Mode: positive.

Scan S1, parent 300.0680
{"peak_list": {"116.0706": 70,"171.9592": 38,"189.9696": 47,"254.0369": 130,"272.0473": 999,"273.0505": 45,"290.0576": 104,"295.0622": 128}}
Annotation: Not annotated. Retention time: 0.8 min.

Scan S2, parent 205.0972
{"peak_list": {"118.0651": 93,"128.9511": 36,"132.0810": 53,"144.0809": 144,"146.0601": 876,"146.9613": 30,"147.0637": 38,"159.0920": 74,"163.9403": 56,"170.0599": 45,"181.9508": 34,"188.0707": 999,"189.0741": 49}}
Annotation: Level 2: Tryptophan | C11H12N2O2 | [M+H]+ | NC(Cc1c[nH]c2ccccc12)C(=O)O Could also be O=C(O)CNCc1c[nH]c2ccccc12. Retention time: 0.8 min.
Assigned peaks: m/z 118.0651 C8H8N+ loss of C3H5NO2; m/z 132.0810 C9H10N+ loss of C2H3NO2; m/z 144.0809 C10H10N+ loss of CH3NO2; m/z 146.0601 C9H8NO+ loss of C2H5NO; m/z 159.0920 C10H11N2+ loss of CH2O2; m/z 170.0599 C11H8NO+ loss of H2O + NH3; m/z 188.0707 C11H10NO2+ loss of NH3

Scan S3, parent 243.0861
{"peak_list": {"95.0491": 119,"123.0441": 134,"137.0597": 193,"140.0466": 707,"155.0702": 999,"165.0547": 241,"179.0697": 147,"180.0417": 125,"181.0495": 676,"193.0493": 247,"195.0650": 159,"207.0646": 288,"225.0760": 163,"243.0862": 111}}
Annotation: C11H15O6+; most likely C11H14O6 as [M+H]+. No structure assigned. Class: Organooxygen compounds. Retention time: 1.1 min.
Assigned peaks: m/z 95.0491 C6H7O+; m/z 123.0441 C7H7O2+; m/z 137.0597 C8H9O2+; m/z 140.0466 C7H8O3+•; m/z 155.0702 C8H11O3+ loss of C3H4O3; m/z 165.0547 C9H9O3+ loss of C2H6O3; m/z 179.0697 C10H11O3+ loss of CH2O2 + H2O; m/z 180.0417 C9H8O4+•; m/z 181.0495 C9H9O4+ loss of C2H6O2; m/z 193.0493 C10H9O4+ loss of CH6O2; m/z 195.0650 C10H11O4+ loss of CH4O2; m/z 207.0646 C11H11O4+ loss of 2 H2O; m/z 225.0760 C11H13O5+ loss of H2O; m/z 243.0862 precursor
Chance of each structure for C11H14O6 [M+H]+: 2,3-dihydroxy-1-(4-hydroxy-3,5-dimethoxyphenyl)propan-1-one, COc1cc(C(=O)C(O)CO)cc(OC)c1O (0.48); methyl 2-hydroxy-2-(4-hydroxy-3,5-dimethoxyphenyl)acetate, COC(=O)C(O)c1cc(OC)c(O)c(OC)c1 (0.04); not listed (0.48)

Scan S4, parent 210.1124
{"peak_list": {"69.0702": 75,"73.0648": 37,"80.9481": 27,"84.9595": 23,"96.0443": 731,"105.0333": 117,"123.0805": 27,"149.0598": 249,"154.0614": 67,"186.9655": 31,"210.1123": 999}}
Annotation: Composition C11H16NO3+; not identified further. Retention time: 1.1 min.
Assigned peaks: m/z 69.0702 C5H9+; m/z 73.0648 C4H9O+; m/z 96.0443 C5H6NO+; m/z 105.0333 C7H5O+; m/z 149.0598 C9H9O2+ loss of C2H7NO; m/z 210.1123 precursor
Chance of each structure for C11H15NO3 [M+H]+: N,N-bis(2-hydroxyethyl)benzamide, O=C(c1ccccc1)N(CCO)CCO (0.22); not listed (0.78)

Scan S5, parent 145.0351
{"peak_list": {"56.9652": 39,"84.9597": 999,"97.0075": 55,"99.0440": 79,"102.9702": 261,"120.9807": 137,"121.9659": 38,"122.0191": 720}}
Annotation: Unknown. Retention time: 1.2 min.

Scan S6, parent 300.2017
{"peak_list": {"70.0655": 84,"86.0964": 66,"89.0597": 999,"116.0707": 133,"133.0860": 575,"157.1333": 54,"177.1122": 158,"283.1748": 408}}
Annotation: C12H26O7, seen as [M+NH4]+; assigned to Hexaethylene glycol, OCCOCCOCCOCCOCCOCCO. Class: Organooxygen compounds. Retention time: 1.4 min.
Assigned peaks: m/z 89.0597 C4H9O2+ from *CCOCCO; m/z 133.0860 C6H13O3+ from *CCOCCOCCO; m/z 283.1748 C12H27O7+ loss of NH3
Chance of each structure for C12H26O7 [M+NH4]+: Hexaethylene glycol, OCCOCCOCCOCCOCCOCCO (0.93); not listed (0.07)

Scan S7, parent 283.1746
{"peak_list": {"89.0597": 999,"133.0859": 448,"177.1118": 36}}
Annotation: C12H26O7, seen as [M+H]+; assigned to Hexaethylene glycol, OCCOCCOCCOCCOCCOCCO. Class: Organooxygen compounds. Retention time: 1.4 min.
Assigned peaks: m/z 89.0597 C4H9O2+ from *CCOCCO; m/z 133.0859 C6H13O3+ from *CCOCCOCCO
Chance of each structure for C12H26O7 [M+H]+: Hexaethylene glycol, OCCOCCOCCOCCOCCOCCO (0.94); not listed (0.06)

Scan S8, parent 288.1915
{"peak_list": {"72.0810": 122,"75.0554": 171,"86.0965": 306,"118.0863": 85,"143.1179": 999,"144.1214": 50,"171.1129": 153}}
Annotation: C13H26N3O4+; most likely C13H25N3O4 as [M+H]+. No structure assigned. Retention time: 1.5 min.
Assigned peaks: m/z 72.0810 C4H10N+; m/z 75.0554 C2H7N2O+; m/z 86.0965 C5H12N+; m/z 118.0863 C5H12NO2+; m/z 143.1179 C7H15N2O+; m/z 171.1129 C8H15N2O2+
Chance of each structure for C13H25N3O4 [M+H]+: Gly-Ile-Val, CCC(C)C(NC(=O)CN)C(=O)NC(C(=O)O)C(C)C (0.23); Gly-Leu-Val, CC(C)CC(NC(=O)CN)C(=O)NC(C(=O)O)C(C)C (0.07); not listed (0.70)

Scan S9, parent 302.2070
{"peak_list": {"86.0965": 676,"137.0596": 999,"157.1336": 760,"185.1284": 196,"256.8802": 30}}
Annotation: C14H28N3O4+; most likely C14H27N3O4 as [M+H]+. No structure assigned. Retention time: 1.7 min.
Assigned peaks: m/z 86.0965 C5H12N+; m/z 137.0596 C8H9O2+; m/z 157.1336 C8H17N2O+; m/z 185.1284 C9H17N2O2+

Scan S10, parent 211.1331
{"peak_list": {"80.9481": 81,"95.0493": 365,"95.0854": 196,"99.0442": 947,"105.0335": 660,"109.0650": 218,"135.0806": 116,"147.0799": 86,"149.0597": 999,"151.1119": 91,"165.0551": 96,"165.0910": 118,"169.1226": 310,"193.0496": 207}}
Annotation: Composition C12H19O3+; not identified further. Retention time: 1.8 min.
Assigned peaks: m/z 95.0493 C6H7O+; m/z 95.0854 C7H11+; m/z 99.0442 C5H7O2+; m/z 105.0335 C7H5O+; m/z 109.0650 C7H9O+; m/z 135.0806 C9H11O+ loss of C3H8O2; m/z 147.0799 C10H11O+ loss of C2H8O2; m/z 149.0597 C9H9O2+ loss of C3H10O; m/z 151.1119 C10H15O+ loss of C2H4O2; m/z 165.0910 C10H13O2+ loss of C2H6O; m/z 169.1226 C10H17O2+ loss of C2H2O

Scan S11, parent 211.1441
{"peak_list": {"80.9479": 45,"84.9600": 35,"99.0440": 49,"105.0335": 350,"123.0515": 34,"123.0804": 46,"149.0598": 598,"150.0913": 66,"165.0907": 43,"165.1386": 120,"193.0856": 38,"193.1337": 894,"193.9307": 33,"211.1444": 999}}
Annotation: C11H19N2O2+; most likely C11H18N2O2 as [M+H]+. No structure assigned. Retention time: 1.9 min.
Assigned peaks: m/z 99.0440 C5H7O2+; m/z 105.0335 C7H5O+; m/z 123.0804 C8H11O+ loss of C3H8N2O; m/z 150.0913 C9H12NO+ loss of C2H7NO; m/z 165.0907 C10H13O2+ loss of CH6N2; m/z 165.1386 C10H17N2+ loss of CH2O2; m/z 193.1337 C11H17N2O+ loss of H2O; m/z 211.1444 precursor
Chance of each structure for C11H18N2O2 [M+H]+: 8-(1H-imidazol-5-yl)octanoic acid, O=C(O)CCCCCCCc1cnc[nH]1 (0.38); not listed (0.62)

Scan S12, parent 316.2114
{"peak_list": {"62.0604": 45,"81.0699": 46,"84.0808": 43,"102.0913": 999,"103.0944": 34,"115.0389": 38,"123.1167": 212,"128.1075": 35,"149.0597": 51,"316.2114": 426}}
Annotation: C16H30NO5+; most likely C16H29NO5 as [M+H]+. No structure assigned. Class: Fatty Acyls. Retention time: 1.9 min.
Assigned peaks: m/z 62.0604 C2H8NO+; m/z 81.0699 C6H9+; m/z 84.0808 C5H10N+; m/z 102.0913 C5H12NO+; m/z 123.1167 C9H15+; m/z 149.0597 C9H9O2+; m/z 316.2114 precursor
Chance of each structure for C16H29NO5 [M+H]+: COC(=O)CCC(=O)OCCN1C(C)(C)CC(O)CC1(C)C (0.11); CC1(C)CC(OC(=O)CCCC(=O)O)CC(C)(C)N1CCO (in silico) (0.03); COC(=O)CCC(=O)OC1CC(C)(C)N(CCO)C(C)(C)C1 (in silico) (0.03); not listed (0.83)

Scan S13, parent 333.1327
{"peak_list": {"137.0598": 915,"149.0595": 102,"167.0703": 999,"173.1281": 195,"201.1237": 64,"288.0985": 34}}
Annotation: Composition C18H21O6+; not identified further. Retention time: 2.0 min.
Assigned peaks: m/z 137.0598 C8H9O2+; m/z 149.0595 C9H9O2+; m/z 167.0703 C9H11O3+

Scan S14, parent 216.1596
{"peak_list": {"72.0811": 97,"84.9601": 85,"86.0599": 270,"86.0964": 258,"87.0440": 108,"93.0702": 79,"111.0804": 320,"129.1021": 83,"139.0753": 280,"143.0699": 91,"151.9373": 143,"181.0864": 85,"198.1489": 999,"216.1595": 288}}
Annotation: Composition C11H22NO3+; not identified further. Retention time: 2.0 min.
Assigned peaks: m/z 72.0811 C4H10N+; m/z 86.0599 C4H8NO+; m/z 86.0964 C5H12N+; m/z 87.0440 C4H7O2+; m/z 93.0702 C7H9+; m/z 111.0804 C7H11O+; m/z 139.0753 C8H11O2+ loss of C3H11NO; m/z 143.0699 C7H11O3+ loss of C4H11N; m/z 198.1489 C11H20NO2+ loss of H2O; m/z 216.1595 precursor

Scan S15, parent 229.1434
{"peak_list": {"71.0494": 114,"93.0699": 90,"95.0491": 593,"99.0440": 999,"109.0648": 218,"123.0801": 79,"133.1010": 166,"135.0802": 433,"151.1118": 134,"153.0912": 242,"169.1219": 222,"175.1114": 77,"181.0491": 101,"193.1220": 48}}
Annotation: C12H21O4+; most likely C12H20O4 as [M+H]+. No structure assigned. Retention time: 2.0 min.
Assigned peaks: m/z 71.0494 C4H7O+; m/z 93.0699 C7H9+; m/z 95.0491 C6H7O+; m/z 99.0440 C5H7O2+; m/z 109.0648 C7H9O+; m/z 123.0801 C8H11O+; m/z 133.1010 C10H13+ loss of C2H8O4; m/z 135.0802 C9H11O+ loss of C3H10O3; m/z 151.1118 C10H15O+ loss of C2H6O3; m/z 153.0912 C9H13O2+ loss of C3H8O2; m/z 169.1219 C10H17O2+ loss of C2H4O2; m/z 175.1114 C12H15O+ loss of 3 H2O; m/z 193.1220 C12H17O2+ loss of 2 H2O

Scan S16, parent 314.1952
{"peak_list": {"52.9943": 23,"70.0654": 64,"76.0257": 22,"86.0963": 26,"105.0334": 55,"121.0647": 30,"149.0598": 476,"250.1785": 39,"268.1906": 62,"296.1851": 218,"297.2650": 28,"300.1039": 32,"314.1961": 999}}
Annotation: Tentative composition C16H28NO5+. Retention time: 2.1 min.
Assigned peaks: m/z 105.0334 C7H5O+; m/z 121.0647 C8H9O+; m/z 149.0598 C9H9O2+; m/z 268.1906 C15H26NO3+ loss of CH2O2; m/z 296.1851 C16H26NO4+ loss of H2O; m/z 314.1961 precursor

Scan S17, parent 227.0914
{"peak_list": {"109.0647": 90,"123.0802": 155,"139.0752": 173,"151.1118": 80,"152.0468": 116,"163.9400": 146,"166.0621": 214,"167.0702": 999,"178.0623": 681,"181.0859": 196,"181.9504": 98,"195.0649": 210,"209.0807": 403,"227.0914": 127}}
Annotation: Composition C11H15O5+; not identified further. Retention time: 2.1 min.
Assigned peaks: m/z 109.0647 C7H9O+; m/z 123.0802 C8H11O+; m/z 139.0752 C8H11O2+ loss of C3H4O3; m/z 152.0468 C8H8O3+•; m/z 166.0621 C9H10O3+•; m/z 167.0702 C9H11O3+ loss of C2H4O2; m/z 178.0623 C10H10O3+•; m/z 181.0859 C10H13O3+ loss of CH2O2; m/z 195.0649 C10H11O4+ loss of CH4O; m/z 209.0807 C11H13O4+ loss of H2O; m/z 227.0914 precursor

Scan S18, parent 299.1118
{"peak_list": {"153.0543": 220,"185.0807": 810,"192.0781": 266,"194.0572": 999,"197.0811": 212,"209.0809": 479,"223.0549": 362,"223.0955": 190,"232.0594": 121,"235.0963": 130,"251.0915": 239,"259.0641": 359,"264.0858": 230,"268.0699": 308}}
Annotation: Composition C14H19O7+; not identified further. Retention time: 2.1 min.
Assigned peaks: m/z 153.0543 C8H9O3+; m/z 185.0807 C9H13O4+; m/z 192.0781 C11H12O3+•; m/z 194.0572 C10H10O4+•; m/z 197.0811 C10H13O4+; m/z 209.0809 C11H13O4+ loss of C3H6O3; m/z 223.0955 C12H15O4+ loss of C2H4O3; m/z 235.0963 C13H15O4+ loss of CH2O2 + H2O; m/z 251.0915 C13H15O5+ loss of CH4O2

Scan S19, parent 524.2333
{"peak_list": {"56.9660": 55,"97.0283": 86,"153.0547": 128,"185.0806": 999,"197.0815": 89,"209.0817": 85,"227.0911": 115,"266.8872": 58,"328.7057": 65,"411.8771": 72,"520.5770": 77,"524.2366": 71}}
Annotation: C22H38NO13+; most likely C22H34O13 as [M+NH4]+. No structure assigned. Retention time: 2.1 min.
Assigned peaks: m/z 97.0283 C5H5O2+; m/z 153.0547 C8H9O3+; m/z 185.0806 C9H13O4+; m/z 197.0815 C10H13O4+; m/z 209.0817 C11H13O4+; m/z 227.0911 C11H15O5+; m/z 524.2366 precursor

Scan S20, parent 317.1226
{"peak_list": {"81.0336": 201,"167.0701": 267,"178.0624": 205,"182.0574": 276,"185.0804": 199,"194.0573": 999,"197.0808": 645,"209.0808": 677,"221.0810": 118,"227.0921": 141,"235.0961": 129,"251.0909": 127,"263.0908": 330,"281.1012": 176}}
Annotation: C14H21O8+; most likely C14H20O8 as [M+H]+. No structure assigned. Retention time: 2.1 min.
Assigned peaks: m/z 81.0336 C5H5O+; m/z 167.0701 C9H11O3+; m/z 178.0624 C10H10O3+•; m/z 182.0574 C9H10O4+•; m/z 185.0804 C9H13O4+; m/z 194.0573 C10H10O4+•; m/z 197.0808 C10H13O4+; m/z 209.0808 C11H13O4+; m/z 221.0810 C12H13O4+ loss of C2H8O4; m/z 227.0921 C11H15O5+ loss of C3H6O3; m/z 235.0961 C13H15O4+ loss of CH6O4; m/z 251.0909 C13H15O5+ loss of CH6O3; m/z 263.0908 C14H15O5+ loss of 3 H2O; m/z 281.1012 C14H17O6+ loss of 2 H2O

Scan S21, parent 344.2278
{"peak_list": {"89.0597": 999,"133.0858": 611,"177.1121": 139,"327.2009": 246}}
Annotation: C14H30O8, seen as [M+NH4]+; assigned to heptaethylene glycol, OCCOCCOCCOCCOCCOCCOCCO. Retention time: 2.2 min.
Assigned peaks: m/z 89.0597 C4H9O2+ from *CCOCCO; m/z 133.0858 C6H13O3+ from *CCOCCOCCO; m/z 177.1121 C8H17O4+ from *CCOCCOCCOCCO; m/z 327.2009 C14H31O8+ loss of NH3
Chance of each structure for C14H30O8 [M+NH4]+: heptaethylene glycol, OCCOCCOCCOCCOCCOCCOCCO (0.96); not listed (0.04)

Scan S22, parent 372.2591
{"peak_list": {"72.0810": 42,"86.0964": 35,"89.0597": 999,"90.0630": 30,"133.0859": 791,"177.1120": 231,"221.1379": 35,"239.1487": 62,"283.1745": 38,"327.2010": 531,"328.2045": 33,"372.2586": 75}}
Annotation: C16H38NO8+; most likely C16H34O8 as [M+NH4]+. No structure assigned. Class: Organooxygen compounds. Retention time: 2.2 min.
Assigned peaks: m/z 89.0597 C4H9O2+; m/z 133.0859 C6H13O3+; m/z 177.1120 C8H17O4+; m/z 239.1487 C10H23O6+; m/z 327.2010 C14H31O8+ loss of C2H7N; m/z 372.2586 precursor
Chance of each structure for C16H34O8 [M+NH4]+: CCOCCOCCOCCOCCOCCOCCOCCO (0.20); not listed (0.80)

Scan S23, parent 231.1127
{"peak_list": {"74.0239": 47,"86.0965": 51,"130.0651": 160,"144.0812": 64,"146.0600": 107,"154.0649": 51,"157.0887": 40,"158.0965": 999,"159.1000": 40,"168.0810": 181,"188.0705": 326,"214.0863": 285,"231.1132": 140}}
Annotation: C13H14N2O2, seen as [M+H]+. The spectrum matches Tetrahydroharman-3-carboxylic acid, CC1NC(C(=O)O)Cc2c1[nH]c1ccccc21 (MSI level 2). Retention time: 2.2 min.
Assigned peaks: m/z 74.0239 C2H4NO2+; m/z 130.0651 C9H8N+ indolylmethyl (quinolinium); m/z 144.0812 C10H10N+ loss of C3H5NO2; m/z 146.0600 C9H8NO+ loss of C4H7NO; m/z 154.0649 C11H8N+ loss of C2H7NO2; m/z 158.0965 C11H12N+ loss of C2H3NO2; m/z 168.0810 C12H10N+ loss of CH5NO2; m/z 188.0705 C11H10NO2+ loss of C2H5N; m/z 214.0863 C13H12NO2+ loss of NH3; m/z 231.1132 precursor

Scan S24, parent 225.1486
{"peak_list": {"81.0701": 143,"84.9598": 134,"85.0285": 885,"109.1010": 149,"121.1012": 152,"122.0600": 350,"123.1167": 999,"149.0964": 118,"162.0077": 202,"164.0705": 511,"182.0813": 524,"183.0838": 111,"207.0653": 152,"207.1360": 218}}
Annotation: Composition C13H21O3+; not identified further. Retention time: 2.2 min.
Assigned peaks: m/z 81.0701 C6H9+; m/z 85.0285 C4H5O2+; m/z 109.1010 C8H13+; m/z 121.1012 C9H13+; m/z 123.1167 C9H15+; m/z 149.0964 C10H13O+ loss of C3H8O2

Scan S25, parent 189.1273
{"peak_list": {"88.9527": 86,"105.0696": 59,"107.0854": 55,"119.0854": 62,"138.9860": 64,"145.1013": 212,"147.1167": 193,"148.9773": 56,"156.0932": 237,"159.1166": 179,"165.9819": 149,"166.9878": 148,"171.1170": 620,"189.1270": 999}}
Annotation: Composition C13H17O+; not identified further. Retention time: 2.2 min.
Assigned peaks: m/z 105.0696 C8H9+ loss of C5H8O; m/z 107.0854 C8H11+ loss of C5H6O; m/z 119.0854 C9H11+ loss of C4H6O; m/z 145.1013 C11H13+ loss of C2H4O; m/z 147.1167 C11H15+ loss of C2H2O; m/z 156.0932 C12H12+•; m/z 159.1166 C12H15+ loss of CH2O; m/z 171.1170 C13H15+ loss of H2O; m/z 189.1270 precursor

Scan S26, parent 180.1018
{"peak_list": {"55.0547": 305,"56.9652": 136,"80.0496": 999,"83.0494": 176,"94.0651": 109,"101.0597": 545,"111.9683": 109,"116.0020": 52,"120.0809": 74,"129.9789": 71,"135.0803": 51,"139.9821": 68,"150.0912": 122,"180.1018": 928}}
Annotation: Composition C10H14NO2+; not identified further. Retention time: 2.3 min.
Assigned peaks: m/z 55.0547 C4H7+; m/z 80.0496 C5H6N+; m/z 83.0494 C5H7O+ loss of C5H7NO; m/z 94.0651 C6H8N+ loss of C4H6O2; m/z 101.0597 C5H9O2+ loss of C5H5N; m/z 120.0809 C8H10N+ loss of C2H4O2; m/z 135.0803 C9H11O+ loss of CH3NO; m/z 150.0912 C9H12NO+ loss of CH2O; m/z 180.1018 precursor
Chance of each structure for C10H14NO2 [M]+: carboxybutylpyridinium, O=C(O)CCCC[n+]1ccccc1 (0.29); not listed (0.71)

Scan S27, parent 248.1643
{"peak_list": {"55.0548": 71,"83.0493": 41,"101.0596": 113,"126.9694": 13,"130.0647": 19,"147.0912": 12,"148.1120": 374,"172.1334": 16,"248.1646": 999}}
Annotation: Composition C15H22NO2+; not identified further. Retention time: 2.4 min.
Assigned peaks: m/z 55.0548 C4H7+; m/z 83.0493 C5H7O+; m/z 101.0596 C5H9O2+; m/z 130.0647 C9H8N+; m/z 148.1120 C10H14N+; m/z 172.1334 C9H18NO2+ loss of C6H4; m/z 248.1646 precursor

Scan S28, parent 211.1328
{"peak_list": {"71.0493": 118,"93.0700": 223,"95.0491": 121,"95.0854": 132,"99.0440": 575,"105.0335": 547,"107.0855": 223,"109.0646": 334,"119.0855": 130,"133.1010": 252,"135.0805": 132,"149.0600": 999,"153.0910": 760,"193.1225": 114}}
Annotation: Composition C12H19O3+; not identified further. Retention time: 2.4 min.
Assigned peaks: m/z 71.0493 C4H7O+; m/z 93.0700 C7H9+; m/z 95.0491 C6H7O+; m/z 95.0854 C7H11+; m/z 99.0440 C5H7O2+; m/z 105.0335 C7H5O+; m/z 107.0855 C8H11+; m/z 109.0646 C7H9O+; m/z 119.0855 C9H11+ loss of C3H8O3; m/z 133.1010 C10H13+ loss of C2H6O3; m/z 135.0805 C9H11O+ loss of C3H8O2; m/z 149.0600 C9H9O2+ loss of C3H10O; m/z 153.0910 C9H13O2+ loss of C3H6O; m/z 193.1225 C12H17O2+ loss of H2O

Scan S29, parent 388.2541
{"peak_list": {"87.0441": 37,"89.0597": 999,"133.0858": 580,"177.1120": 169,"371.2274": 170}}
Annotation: C16H34O9, seen as [M+NH4]+; assigned to Octaethylene glycol, OCCOCCOCCOCCOCCOCCOCCOCCO. Class: Organooxygen compounds. Retention time: 2.4 min.
Assigned peaks: m/z 89.0597 C4H9O2+ from *CCOCCO; m/z 133.0858 C6H13O3+ from *CCOCCOCCO; m/z 177.1120 C8H17O4+ from *CCOCCOCCOCCO; m/z 371.2274 C16H35O9+ loss of NH3
Chance of each structure for C16H34O9 [M+NH4]+: Octaethylene glycol, OCCOCCOCCOCCOCCOCCOCCOCCO (0.90); not listed (0.10)

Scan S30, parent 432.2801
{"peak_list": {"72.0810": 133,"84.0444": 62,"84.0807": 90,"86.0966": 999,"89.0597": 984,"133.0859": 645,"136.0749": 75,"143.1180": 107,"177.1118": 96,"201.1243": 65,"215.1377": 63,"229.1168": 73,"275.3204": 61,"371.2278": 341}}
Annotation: Composition C18H42NO10+; not identified further. Class: Organooxygen compounds. Retention time: 2.4 min.
Assigned peaks: m/z 89.0597 C4H9O2+; m/z 133.0859 C6H13O3+; m/z 177.1118 C8H17O4+; m/z 371.2278 C16H35O9+ loss of C2H7NO

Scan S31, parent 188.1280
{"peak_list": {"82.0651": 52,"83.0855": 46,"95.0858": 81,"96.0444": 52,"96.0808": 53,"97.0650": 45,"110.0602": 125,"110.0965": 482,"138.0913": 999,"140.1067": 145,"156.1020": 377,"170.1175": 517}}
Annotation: C9H18NO3+; most likely C9H17NO3 as [M+H]+. No structure assigned. Retention time: 2.5 min.
Assigned peaks: m/z 82.0651 C5H8N+; m/z 83.0855 C6H11+; m/z 95.0858 C7H11+ loss of C2H7NO3; m/z 96.0444 C5H6NO+ loss of C4H12O2; m/z 96.0808 C6H10N+ loss of C3H8O3; m/z 97.0650 C6H9O+ loss of C3H9NO2; m/z 110.0602 C6H8NO+ loss of C3H10O2; m/z 110.0965 C7H12N+ loss of C2H6O3; m/z 138.0913 C8H12NO+ loss of CH6O2; m/z 140.1067 C8H14NO+ loss of CH4O2; m/z 156.1020 C8H14NO2+ loss of CH4O; m/z 170.1175 C9H16NO2+ loss of H2O

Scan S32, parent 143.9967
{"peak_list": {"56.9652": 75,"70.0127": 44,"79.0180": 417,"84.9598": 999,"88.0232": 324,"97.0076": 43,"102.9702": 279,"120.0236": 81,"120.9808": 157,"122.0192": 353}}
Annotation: Unknown. Retention time: 2.5 min.

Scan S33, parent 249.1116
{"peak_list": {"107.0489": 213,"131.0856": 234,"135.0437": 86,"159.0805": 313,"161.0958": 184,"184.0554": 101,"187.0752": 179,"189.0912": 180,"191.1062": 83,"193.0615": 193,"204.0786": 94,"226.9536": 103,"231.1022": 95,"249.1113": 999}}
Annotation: Formula only (level 4): ion C14H17O4+; adduct uncertain. Retention time: 2.5 min.
Assigned peaks: m/z 107.0489 C7H7O+; m/z 131.0856 C10H11+; m/z 135.0437 C8H7O2+; m/z 159.0805 C11H11O+ loss of C3H6O3; m/z 161.0958 C11H13O+ loss of C3H4O3; m/z 187.0752 C12H11O2+ loss of C2H6O2; m/z 189.0912 C12H13O2+ loss of C2H4O2; m/z 191.1062 C12H15O2+ loss of C2H2O2; m/z 204.0786 C12H12O3+•; m/z 231.1022 C14H15O3+ loss of H2O; m/z 249.1113 precursor

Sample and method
Sample origin: Homo sapiens
MS platform: Q Exactive
Preparation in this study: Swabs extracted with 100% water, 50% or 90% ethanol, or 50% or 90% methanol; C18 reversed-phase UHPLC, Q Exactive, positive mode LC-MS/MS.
Method: C18 RP-UHPLC Q Exactive positive
Dilution factor: DF10
Material: feces
Dose: 50 mg feces
Study: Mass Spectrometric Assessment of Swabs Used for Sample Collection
